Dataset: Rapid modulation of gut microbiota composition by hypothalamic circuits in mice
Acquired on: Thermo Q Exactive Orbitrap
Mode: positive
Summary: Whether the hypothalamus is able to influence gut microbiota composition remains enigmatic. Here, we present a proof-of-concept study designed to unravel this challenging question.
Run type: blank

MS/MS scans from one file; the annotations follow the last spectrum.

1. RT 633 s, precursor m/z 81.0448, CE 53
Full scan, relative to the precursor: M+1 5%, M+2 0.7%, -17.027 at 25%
54.0343 999 C3H4N+ (HCN lost)
81.0449 618 C4H5N2+ (precursor)
53.9979 376
67.0367 15
2. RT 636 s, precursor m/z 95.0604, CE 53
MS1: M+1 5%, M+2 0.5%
54.0343 999 C3H4N+ (C2H3N lost)
55.0421 24
95.0607 18 C5H7N2+ (precursor)
3. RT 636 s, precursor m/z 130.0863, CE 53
88.0394 999 C3H6NO2+ (C3H6 lost)
71.0129 885 C3H3O2+ (C3H9N lost)
57.0701 440 C4H9+ (C2H3NO2 lost)
74.0965 361 C4H12N+ (C2O2 lost)
85.0398 265
71.0604 150
60.0558 93
130.0870 92 C6H12NO2+ (precursor)
89.0791 90
88.0756 69 C4H10NO+ (C2H2O lost)
70.0649 60 C4H8N+ (C2H4O2 lost)

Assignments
1 (81.0448): Composition C4H5N2+; not identified further.
Ranked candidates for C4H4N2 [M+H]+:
  Pyrimidine, c1cncnc1: 16%
  Pyrazine, c1cnccn1: 9%
  Pyridazine, c1ccnnc1: 3%
  something else: 72%
2 (95.0604): Composition C5H7N2+; not identified further.
3 (130.0863): Likely formula C6H11NO2 ([M+H]+, ion C6H12NO2+).
Ranked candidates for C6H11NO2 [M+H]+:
  CC(C)NC(=O)C=CO (in silico): 9%
  3-propoxyprop-2-enamide, CCCOC=CC(N)=O: 3%
  3-hydroxy-N-propylprop-2-enamide, CCCNC(=O)C=CO: 3%
  something else: 85%
